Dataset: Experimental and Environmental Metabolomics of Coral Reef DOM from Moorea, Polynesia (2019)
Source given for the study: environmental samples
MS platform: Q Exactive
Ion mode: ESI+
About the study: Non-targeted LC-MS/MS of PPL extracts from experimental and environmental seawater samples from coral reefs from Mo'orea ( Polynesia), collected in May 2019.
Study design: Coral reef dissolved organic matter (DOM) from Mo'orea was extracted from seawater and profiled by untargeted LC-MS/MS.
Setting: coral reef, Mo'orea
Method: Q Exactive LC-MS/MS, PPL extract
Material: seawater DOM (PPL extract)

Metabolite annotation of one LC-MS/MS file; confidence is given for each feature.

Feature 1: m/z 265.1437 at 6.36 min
81.0702/1221 C6H9+ | 85.0649/1989 C5H9O+ | 93.0700/2957 C7H9+ | 95.0856/1234 C7H11+ |
99.0442/3594 C5H7O2+ | 101.0599/1233 C5H9O2+ | 105.0697/1194 C8H9+ | 109.0648/1230 C7H9O+ |
113.0598/6865 C6H9O2+ | 114.0633/6152 | 119.0856/2439 C9H11+ | 121.1014/1250 C9H13+ |
123.0807/2412 C8H11O+ | 135.0808/1393 C9H11O+ | 137.0963/1338 C9H13O+ | 145.1015/1251 C11H13+ |
147.0806/1337 C10H11O+ | 149.0965/1055 C10H13O+ | 159.1173/1400 C12H15+ | 161.0962/939 C11H13O+ |
163.0752/1076 C10H11O2+ | 165.0916/2115 C10H13O2+ | 177.1278/897 C12H17O+ (loss of C3H4O3) | 181.0860/903 C10H13O3+ (loss of C5H8O) |
183.1020/1892 C10H15O3+ (loss of C5H6O) | 187.1115/1805 C13H15O+ (loss of C2H6O3) | 189.0907/1329 C12H13O2+ (loss of C3H8O2) | 189.1397/1091 |
191.0704/1643 C11H11O3+ (loss of C4H10O) | 201.1279/1097 C14H17O+ (loss of CH2O2 + H2O) | 205.1224/3125 C13H17O2+ (loss of C2H4O2) | 219.1379/1499 C14H19O2+ (loss of CH2O2) |
223.0966/1481 C12H15O4+ (loss of C3H6) | 229.1225/1842 C15H17O2+ (loss of 2 H2O) | 247.1329/4939 C15H19O3+ (loss of H2O) | 265.1432/10000 C15H21O4+ precursor
What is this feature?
Ion formula C15H21O4+; adduct and structure open. Estimated probability 1.00.

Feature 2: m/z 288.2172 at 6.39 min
81.0701/762 C6H9+ | 85.0650/468 C5H9O+ | 97.0649/415 C6H9O+ | 109.1013/1099 C8H13+ |
121.1012/942 C9H13+ | 139.1119/3667 C9H15O+ | 154.1227/453 C9H16NO+ | 155.1069/577 C9H15O2+ |
156.1386/2737 C9H18NO+ | 157.1225/1155 C9H17O2+ | 172.1333/497 C9H18NO2+ | 173.1175/924 C9H17O3+ |
174.1491/10000 C9H20NO2+
Best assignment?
Ion formula C15H30NO4+; adduct and structure open. Estimated probability 0.99.

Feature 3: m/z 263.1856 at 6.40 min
89.0598/676 C4H9O2+ | 97.1013/908 C7H13+ | 101.0599/727 C5H9O2+ | 103.0754/1097 C5H11O2+ |
119.0856/651 C9H11+ | 121.0861/2168 C5H13O3+ | 123.0806/751 C8H11O+ | 125.0961/709 C8H13O+ |
165.0912/406 C10H13O2+ (loss of C3H14O3) | 187.1331/10000 C10H19O3+ (loss of C3H8O2) | 245.0788/781
Identity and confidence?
Likely formula C13H26O5 ([M+H]+, ion C13H27O5+). Estimated probability 0.98.
Ranked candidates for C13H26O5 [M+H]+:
- COCCOCCOC(=O)CCCCCCCO (in silico): 0.17
- not listed: 0.83

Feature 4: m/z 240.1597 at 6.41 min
81.0701/588 C6H9+ | 96.0809/9883 C6H10N+ | 109.0649/1077 C7H9O+ | 114.0915/2203 C6H12NO+ |
163.0756/1278 C10H11O2+ (loss of C3H11NO) | 205.1225/1432 C13H17O2+ (loss of H2O + NH3) | 222.1485/10000 C13H20NO2+ (loss of H2O) | 240.1571/3064 C13H22NO3+ precursor
Annotation?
Ion formula C13H22NO3+; adduct and structure open. Estimated probability 1.00.

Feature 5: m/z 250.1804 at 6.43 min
81.0701/419 C6H9+ | 93.0699/467 C7H9+ | 94.0652/3982 C6H8N+ | 95.0855/271 C7H11+ |
97.0648/284 C6H9O+ | 97.1013/553 C7H13+ | 106.0651/336 C7H8N+ | 115.0756/410 C6H11O2+ |
116.0789/241 | 121.1012/463 C9H13+ | 139.1119/288 C9H15O+ | 149.1325/245 C11H17+ |
157.1224/241 C9H17O2+ (loss of C6H7N) | 163.1119/277 C11H15O+ (loss of C4H9NO) | 232.1698/5562 C15H22NO+ (loss of H2O) | 233.1195/320 |
250.1803/10000 C15H24NO2+ precursor
Which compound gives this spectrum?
Likely formula C15H23NO2 ([M+H]+, ion C15H24NO2+). Estimated probability 0.95.
Ranked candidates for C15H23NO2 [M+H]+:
- 9-anilinononanoic acid, O=C(O)CCCCCCCCNc1ccccc1: 0.39
- 9-hydroxy-N-phenylnonanamide, O=C(CCCCCCCCO)Nc1ccccc1: 0.04
- not listed: 0.57
